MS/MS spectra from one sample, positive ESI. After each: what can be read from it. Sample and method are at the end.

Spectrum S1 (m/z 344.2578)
- 86.0605 [1000] (C4H8NO+)
- 62.0608 [638] (C2H8NO+)
- 344.2585 [605] (C22H34NO2+ (precursor))
- 326.2474 [546]
- 91.0548 [249] (C7H7+)
- 93.0704 [221] (C7H9+)
- 79.0548 [191] (C6H7+)
- 67.0548 [190] (C5H7+)
- 131.0855 [188] (C10H11+)
- 119.0859 [167] (C9H11+)
- 105.0702 [158] (C8H9+)
- 117.0702 [157] (C9H9+)
- 95.0859 [151] (C7H11+)
- 81.0705 [144] (C6H9+)
- 98.0605 [133] (C5H8NO+)
- 133.1009 [123] (C10H13+)
- 283.2069 [117] (C20H27O+ (loss of C2H7NO))
- 114.0557 [103] (C5H8NO2+)
- 107.0863 [101] (C8H11+)
- 129.0706 [96] (C10H9+)
- 185.1333 [93] (C14H17+ (loss of C8H17NO2))
- 171.1175 [88] (C13H15+ (loss of C9H19NO2))
- 143.0861 [86] (C11H11+)
- 157.1021 [74] (C12H13+ (loss of C10H21NO2))
- 199.1486 [73] (C15H19+ (loss of C7H15NO2))
- 241.1943 [68]
- 145.1024 [62] (C11H13+ (loss of C11H21NO2))
- 121.1019 [61] (C9H13+)
Best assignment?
Fragments are those of a N-acylethanolamine. Mass fits NAE 20:6, C22H33NO2, as [M+H]+. Elutes at 782 s.

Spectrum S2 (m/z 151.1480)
- 151.1482 [1000] (C11H19+ (precursor))
- 109.1015 [472] (C8H13+ (loss of C3H6))
- 95.0860 [364] (C7H11+ (loss of C4H8))
- 57.0706 [191] (C4H9+ (loss of C7H10))
- 123.1171 [61] (C9H15+ (loss of C2H4))
- 81.0703 [45] (C6H9+ (loss of C5H10))
- 67.0548 [45] (C5H7+ (loss of C6H12))
- 109.0652 [30]
- 107.0854 [26] (C8H11+ (loss of C3H8))
- 91.0546 [21]
- 93.0704 [21] (C7H9+ (loss of C4H10))
- 105.0702 [19]
- 133.1013 [14]
- 95.0497 [12]
- 79.0544 [11]
- 110.0091 [10]
- 123.0807 [10]
What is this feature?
Ion formula C11H19+; adduct and structure open. (p = 1.00). Elutes at 783 s.

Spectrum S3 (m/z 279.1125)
- 279.1127 [1000] (C17H15N2O2+ (precursor))
- 261.1024 [831] (C17H13N2O+ (loss of H2O))
- 223.0864 [160] (C14H11N2O+ (loss of C3H4O))
- 250.0740 [111] (C15H10N2O2+•)
- 120.0445 [108] (C7H6NO+ (loss of C10H9NO))
- 251.1165 [47]
- 81.0706 [39] (C6H9+ (loss of C11H6N2O2))
- 95.0858 [35]
- 160.0757 [34] (C10H10NO+ (loss of C7H5NO))
- 97.0656 [32]
- 259.8527 [31]
- 133.1018 [30]
- 80.9386 [29]
- 246.2135 [26]
- 69.0702 [26]
- 76.0304 [25]
- 229.7351 [24]
Best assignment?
Likely formula C17H14N2O2 ([M+H]+, ion C17H15N2O2+). (p = 0.87). Elutes at 783 s.
Possible structures for C17H14N2O2 [M+H]+ (probability): CCC1(O)c2ccccc2-n2c1nc1ccccc1c2=O (in silico), p=0.12; other, p=0.88

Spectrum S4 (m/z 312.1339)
- 266.1286 [1000] (C16H16N3O+ (loss of CH2O2))
- 213.0659 [158] (C12H9N2O2+ (loss of C5H9NO))
- 185.0710 [103] (C11H9N2O+ (loss of C6H9NO2))
- 312.1344 [92] (C17H18N3O3+ (precursor))
- 248.1181 [65] (C16H14N3+ (loss of CH2O2 + H2O))
- 62.0608 [33]
Identity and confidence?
Likely formula C17H17N3O3 ([M+H]+, ion C17H18N3O3+). (p = 1.00). Elutes at 784 s.
Possible structures for C17H17N3O3 [M+H]+ (probability): CC(C)C(NC(=O)c1cc2c(cn1)[nH]c1ccccc12)C(=O)O, p=0.31; CC(C)C(NC(=O)c1nccc2c1[nH]c1ccccc12)C(=O)O (in silico), p=0.09; other, p=0.60

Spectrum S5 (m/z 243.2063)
- 243.2066 [1000] (C13H27N2O2+ (precursor))
- 156.1747 [550] (C10H22N+ (loss of C3H5NO2))
- 225.1956 [165]
- 61.0404 [150]
- 199.1803 [86] (C11H23N2O+ (loss of C2H4O))
- 182.1539 [37] (C11H20NO+ (loss of C2H7NO))
- 182.1907 [29] (C12H24N+ (loss of CH3NO2))
- 69.0705 [23] (C5H9+ (loss of C8H18N2O2))
- 83.0861 [22] (C6H11+ (loss of C7H16N2O2))
- 185.2097 [14]
- 99.0558 [13]
- 95.0859 [12]
- 225.2174 [12]
- 92.0362 [12]
- 133.1010 [12]
- 109.1015 [12]
Which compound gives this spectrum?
Ion formula C13H27N2O2+; adduct and structure open. (p = 0.92). Elutes at 790 s.

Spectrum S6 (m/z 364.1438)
- 247.0865 [1000] (C16H11N2O+ (loss of C8H7N))
- 336.1494 [698]
- 219.0917 [627] (C15H11N2+ (loss of C9H7NO))
- 364.1449 [22] (C24H18N3O+ (precursor))
What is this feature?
Likely formula C24H17N3O ([M+H]+, ion C24H18N3O+). Likely class: Indoles and derivatives. (p = 0.97). Elutes at 792 s.
Possible structures for C24H17N3O [M+H]+ (probability): Trisindoline, O=C1Nc2ccccc2C1(c1c[nH]c2ccccc12)c1c[nH]c2ccccc12, p=0.30; 3,3-bis(1H-indol-2-yl)-1H-indol-2-one, O=C1Nc2ccccc2C1(c1cc2ccccc2[nH]1)c1cc2ccccc2[nH]1, p=0.10; O=C1Nc2ccccc2C1(c1cc2ccccc2[nH]1)c1c[nH]c2ccccc12 (in silico), p=0.03; other, p=0.57

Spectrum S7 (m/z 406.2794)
- 144.0657 [1000] (C6H10NO3+)
- 84.0450 [449] (C4H6NO+)
- 126.0552 [397] (C6H8NO2+)
- 322.2388 [286] (C19H32NO3+ (loss of CH8O4))
- 96.0448 [235] (C5H6NO+)
- 292.2260 [187]
- 310.2368 [54]
- 304.2256 [46]
- 69.0706 [40] (C5H9+)
- 191.1794 [36]
- 99.0443 [36]
- 71.0498 [33]
- 86.0969 [33]
- 104.0688 [32]
- 209.1900 [31]
- 125.0960 [29]
- 97.9425 [26]
What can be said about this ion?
Ion formula C20H40NO7+; adduct and structure open. (p = 1.00). Elutes at 792 s.

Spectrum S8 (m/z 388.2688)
- 144.0655 [1000] (C6H10NO3+)
- 126.0550 [356] (C6H8NO2+)
- 322.2373 [238]
- 96.0448 [227] (C5H6NO+)
- 84.0449 [190] (C4H6NO+)
- 304.2269 [67]
- 109.0287 [49] (C6H5O2+)
- 98.0605 [45] (C5H8NO+)
- 292.2269 [42]
- 99.0444 [38]
- 69.0705 [25]
- 83.0860 [24]
- 127.0394 [23]
- 226.2163 [23]
- 97.1015 [22]
- 310.2379 [21]
Which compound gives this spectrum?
Ion formula C20H38NO6+; adduct and structure open. (p = 0.96). Elutes at 793 s.

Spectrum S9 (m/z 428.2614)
- 428.2621 [1000] (C20H39NNaO7+ (precursor))
- 410.2518 [587] (C20H37NNaO6+ (loss of H2O))
- 308.2197 [166] (C16H31NNaO3+ (loss of C4H8O4))
- 222.2527 [31]
- 392.2385 [30]
- 332.2195 [29]
- 107.0210 [23]
What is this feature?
Likely formula C20H39NO7 ([M+Na]+, ion C20H39NNaO7+). Another ion of the same compound would help confirm this. (p = 0.92). Elutes at 793 s.

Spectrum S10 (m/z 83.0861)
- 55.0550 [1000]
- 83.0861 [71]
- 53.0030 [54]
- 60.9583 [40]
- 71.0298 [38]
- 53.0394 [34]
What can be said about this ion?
No confident match or formula. Elutes at 798 s.

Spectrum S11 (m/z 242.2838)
- 242.2841 [1000] (C16H36N+ (precursor))
- 71.0861 [218] (C5H11+ (loss of C11H25N))
- 57.0706 [184] (C4H9+ (loss of C12H27N))
- 130.1591 [135] (C8H20N+ (loss of C8H16))
- 62.0607 [32]
- 92.0363 [8]
- 108.0534 [7]
Identity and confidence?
Ion formula C16H36N+; adduct and structure open. Likely class: Organonitrogen compounds. (p = 1.00). Elutes at 799 s.

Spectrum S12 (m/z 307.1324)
- 265.1224 [1000] (C18H17O2+ (loss of C2H2O))
- 249.0914 [520] (C17H13O2+ (loss of C3H6O))
- 307.1327 [444] (C20H19O3+ (precursor))
- 279.1129 [406]
- 247.1121 [376] (C18H15O+ (loss of C2H4O2))
- 264.1142 [304]
- 289.1216 [190]
- 274.0985 [137]
- 263.1071 [131] (C18H15O2+ (loss of C2H4O))
- 250.0984 [124]
- 109.0652 [112] (C7H9O+ (loss of C13H10O2))
- 137.0458 [110]
- 198.0667 [106]
- 84.0812 [96]
- 237.1274 [94] (C17H17O+ (loss of C3H2O2))
- 92.0309 [91]
- 235.1119 [87] (C17H15O+ (loss of C3H4O2))
- 173.0591 [85]
- 232.0880 [83]
- 225.0922 [77] (C15H13O2+ (loss of C5H6O))
- 224.0832 [60]
- 86.0970 [58]
- 81.0705 [53] (C6H9+)
- 197.0621 [51]
- 195.0804 [44] (C14H11O+ (loss of C6H8O2))
- 177.8657 [43]
- 55.9934 [38]
- 54.0528 [35]
Which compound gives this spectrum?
Ion formula C20H19O3+; adduct and structure open. (p = 0.99). Elutes at 800 s.

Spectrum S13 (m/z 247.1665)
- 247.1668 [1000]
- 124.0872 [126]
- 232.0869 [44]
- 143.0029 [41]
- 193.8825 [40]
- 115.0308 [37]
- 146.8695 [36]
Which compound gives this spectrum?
Unknown. Elutes at 801 s.

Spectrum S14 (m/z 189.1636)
- 189.1638 [1000] (C14H21+ (precursor))
- 133.1012 [247] (C10H13+ (loss of C4H8))
- 95.0860 [193] (C7H11+ (loss of C7H10))
- 107.0859 [150] (C8H11+ (loss of C6H10))
- 147.1169 [124] (C11H15+ (loss of C3H6))
- 161.1323 [119] (C12H17+ (loss of C2H4))
- 81.0704 [115] (C6H9+ (loss of C8H12))
- 119.0857 [114] (C9H11+ (loss of C5H10))
- 121.1014 [70] (C9H13+ (loss of C5H8))
- 105.0701 [70] (C8H9+ (loss of C6H12))
- 109.1016 [68] (C8H13+ (loss of C6H8))
- 93.0703 [66] (C7H9+ (loss of C7H12))
- 91.0548 [21] (C7H7+ (loss of C7H14))
- 79.0548 [21] (C6H7+ (loss of C8H14))
- 55.0549 [15] (C4H7+ (loss of C10H14))
- 69.0704 [14] (C5H9+ (loss of C9H12))
- 67.0550 [13] (C5H7+ (loss of C9H14))
- 83.0859 [12] (C6H11+ (loss of C8H10))
- 148.0389 [11]
- 174.1246 [8]
- 57.0707 [7]
- 57.9873 [7]
- 57.0342 [7]
Which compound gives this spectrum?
Ion formula C14H21+; adduct and structure open. (p = 1.00). Elutes at 802 s.

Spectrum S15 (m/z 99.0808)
- 81.0705 [1000] (C6H9+ (loss of H2O))
- 79.0548 [317]
- 99.0809 [265] (C6H11O+ (precursor))
- 55.0551 [141] (C4H7+ (loss of C2H4O))
- 56.9655 [130]
- 88.0047 [124]
- 87.0045 [110]
- 57.9356 [104]
- 53.0393 [61] (C4H5+ (loss of C2H6O))
- 97.0098 [55]
- 57.0341 [39]
- 77.9993 [27]
- 90.9484 [21]
Identity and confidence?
Ion formula C6H11O+; adduct and structure open. Possibly formed in the source. (p = 0.99). Elutes at 802 s.

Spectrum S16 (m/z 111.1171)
- 69.0705 [1000] (C5H9+ (loss of C3H6))
- 88.0047 [611]
- 55.0550 [353] (C4H7+ (loss of C4H8))
- 97.0099 [228]
- 93.0702 [79]
- 78.9994 [60]
- 83.0497 [57]
- 70.9426 [52]
- 91.0547 [45]
- 57.0707 [37]
- 67.0550 [36]
- 56.9655 [35]
- 53.0029 [33]
- 83.0858 [30]
- 69.0342 [28]
- 69.9345 [25]
- 55.0186 [25]
- 111.1171 [24] (C8H15+ (precursor))
- 92.0309 [22]
- 88.9530 [21]
- 106.0150 [20]
Annotation?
Ion formula C8H15+; adduct and structure open. (p = 1.00). Elutes at 805 s.

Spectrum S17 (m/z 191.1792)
- 135.1169 [1000] (C10H15+ (loss of C4H8))
- 191.1793 [548] (C14H23+ (precursor))
- 121.1014 [300] (C9H13+ (loss of C5H10))
- 83.0861 [165] (C6H11+ (loss of C8H12))
- 149.1324 [138] (C11H17+ (loss of C3H6))
- 107.0858 [125] (C8H11+ (loss of C6H12))
- 109.1015 [79] (C8H13+ (loss of C6H10))
- 69.0705 [63] (C5H9+ (loss of C9H14))
- 95.0860 [63] (C7H11+ (loss of C7H12))
- 93.0704 [43] (C7H9+ (loss of C7H14))
- 57.0706 [34]
- 97.1016 [28]
- 55.0551 [25]
- 119.0858 [25]
Annotation?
Ion formula C14H23+; adduct and structure open. (p = 1.00). Elutes at 805 s.

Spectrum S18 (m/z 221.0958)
- 221.0962 [1000] (C16H13O+ (precursor))
- 193.1014 [361] (C15H13+ (loss of CO))
- 115.0544 [316] (C9H7+ (loss of C7H6O))
- 105.0340 [223] (C7H5O+ (loss of C9H8))
- 143.0494 [152] (C10H7O+ (loss of C6H6))
- 203.0859 [147] (C16H11+ (loss of H2O))
- 203.1793 [106]
- 166.0465 [71]
- 178.0773 [61] (C14H10+•)
- 109.1017 [48]
- 81.0704 [44]
- 123.1170 [42]
- 147.1169 [41]
- 84.9599 [37]
- 121.1011 [34]
- 107.0857 [34]
- 133.1009 [34]
- 91.0544 [34] (C7H7+ (loss of C9H6O))
- 163.1472 [30]
- 157.0410 [28]
- 119.0858 [27]
- 95.0861 [27]
- 177.1641 [25]
- 140.1013 [25]
- 137.0960 [24]
- 93.0706 [22]
- 91.9551 [22]
- 113.9868 [22]
What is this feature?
Ion formula C16H13O+; adduct and structure open. (p = 1.00). Elutes at 806 s.

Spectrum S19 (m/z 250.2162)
- 208.2061 [1000] (C14H26N+ (loss of C2H2O))
- 250.2142 [307]
- 135.1167 [272] (C10H15+ (loss of C6H13NO))
- 191.1794 [216] (C14H23+ (loss of C2H5NO))
- 98.9846 [146]
- 121.1013 [101] (C9H13+ (loss of C7H15NO))
- 124.1123 [76] (C8H14N+ (loss of C8H14O))
- 209.1899 [75] (C14H25O+ (loss of C2H3N))
- 138.0919 [75] (C8H12NO+ (loss of C8H16))
- 152.1437 [67] (C10H18N+ (loss of C6H10O))
- 107.0859 [65] (C8H11+ (loss of C8H17NO))
- 83.0862 [53] (C6H11+ (loss of C10H17NO))
- 166.1222 [47] (C10H16NO+ (loss of C6H12))
- 80.9630 [38]
- 135.0959 [36]
What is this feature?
Ion formula C16H28NO+; adduct and structure open. (p = 0.99). Elutes at 806 s.

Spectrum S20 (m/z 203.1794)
- 203.1795 [1000] (C15H23+ (precursor))
- 147.1168 [344] (C11H15+ (loss of C4H8))
- 133.1012 [223] (C10H13+ (loss of C5H10))
- 95.0859 [216] (C7H11+ (loss of C8H12))
- 109.1015 [183] (C8H13+ (loss of C7H10))
- 119.0857 [162] (C9H11+ (loss of C6H12))
- 161.1326 [152] (C12H17+ (loss of C3H6))
- 107.0858 [113] (C8H11+ (loss of C7H12))
- 105.0702 [103] (C8H9+ (loss of C7H14))
- 81.0704 [101] (C6H9+ (loss of C9H14))
- 121.1014 [96] (C9H13+ (loss of C6H10))
- 175.1476 [57]
- 93.0703 [46] (C7H9+ (loss of C8H14))
- 69.0705 [41] (C5H9+ (loss of C10H14))
- 123.1170 [40] (C9H15+ (loss of C6H8))
- 55.0549 [25] (C4H7+ (loss of C11H16))
- 135.1168 [25] (C10H15+ (loss of C5H8))
- 83.0859 [21] (C6H11+ (loss of C9H12))
- 67.0548 [18] (C5H7+ (loss of C10H16))
- 91.0544 [18] (C7H7+ (loss of C8H16))
- 97.1015 [15] (C7H13+ (loss of C8H10))
- 160.1247 [15]
- 57.0707 [13]
- 145.1011 [11]
- 79.0548 [8]
Identity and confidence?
Ion formula C15H23+; adduct and structure open. (p = 1.00). Elutes at 809 s.

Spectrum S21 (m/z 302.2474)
- 302.2475 [1000] (C20H32NO+ (precursor))
- 124.0758 [324] (C7H10NO+ (loss of C13H22))
- 98.0605 [308] (C5H8NO+)
- 67.0549 [141] (C5H7+)
- 91.0547 [121] (C7H7+)
- 81.0704 [116] (C6H9+)
- 93.0704 [114] (C7H9+)
- 119.0857 [112] (C9H11+ (loss of C11H21NO))
- 105.0701 [110] (C8H9+ (loss of C12H23NO))
- 95.0860 [98] (C7H11+)
- 133.1013 [86] (C10H13+ (loss of C10H19NO))
- 79.0547 [78] (C6H7+)
- 72.0451 [73] (C3H6NO+)
- 107.0861 [61] (C8H11+ (loss of C12H21NO))
- 138.0911 [60] (C8H12NO+ (loss of C12H20))
- 86.0607 [53] (C4H8NO+)
- 69.0706 [52] (C5H9+)
- 147.1166 [46] (C11H15+ (loss of C9H17NO))
- 217.1953 [41] (C16H25+ (loss of C4H7NO))
- 55.0551 [37] (C4H7+)
- 121.1013 [35] (C9H13+ (loss of C11H19NO))
- 109.1017 [32] (C8H13+ (loss of C12H19NO))
- 150.0910 [31] (C9H12NO+ (loss of C11H20))
- 125.0837 [28]
- 152.1066 [28] (C9H14NO+ (loss of C11H18))
- 164.1076 [27] (C10H14NO+ (loss of C10H18))
- 137.0839 [27]
- 136.0757 [26] (C8H10NO+ (loss of C12H22))
Which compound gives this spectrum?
Ion formula C20H32NO+; adduct and structure open. (p = 0.98). Elutes at 810 s.

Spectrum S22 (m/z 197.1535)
- 197.1536 [1000] (C12H21O2+ (precursor))
- 57.0707 [631] (C4H9+ (loss of C8H12O2))
- 123.0806 [125] (C8H11O+ (loss of C4H10O))
- 95.0860 [87] (C7H11+ (loss of C5H10O2))
- 127.0754 [77] (C7H11O2+ (loss of C5H10))
- 97.1016 [48] (C7H13+ (loss of C5H8O2))
- 83.0860 [46] (C6H11+ (loss of C6H10O2))
- 109.1014 [38] (C8H13+ (loss of C4H8O2))
- 151.1482 [37] (C11H19+ (loss of CH2O2))
- 141.0911 [36] (C8H13O2+ (loss of C4H8))
- 109.0654 [30] (C7H9O+ (loss of C5H12O))
- 83.0497 [29] (C5H7O+ (loss of C7H14O))
- 113.9643 [23]
- 169.0860 [21]
- 72.0814 [20]
- 81.0705 [19]
- 182.0565 [18]
- 67.0547 [16]
- 154.0628 [15]
- 84.9603 [14]
- 137.0596 [13]
Annotation?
Likely formula C12H20O2 ([M+H]+, ion C12H21O2+). (p = 0.93). Elutes at 811 s.

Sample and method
Species: Caenorhabditis elegans
Instrument: Q Exactive HF
Preparation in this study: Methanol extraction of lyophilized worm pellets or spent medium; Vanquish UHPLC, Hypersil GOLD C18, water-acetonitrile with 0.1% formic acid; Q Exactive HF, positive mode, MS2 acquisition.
Method: MS2 acquisition: top5
Genotype: wild type (N2)
Material: spent medium (exo-metabolome)
Project: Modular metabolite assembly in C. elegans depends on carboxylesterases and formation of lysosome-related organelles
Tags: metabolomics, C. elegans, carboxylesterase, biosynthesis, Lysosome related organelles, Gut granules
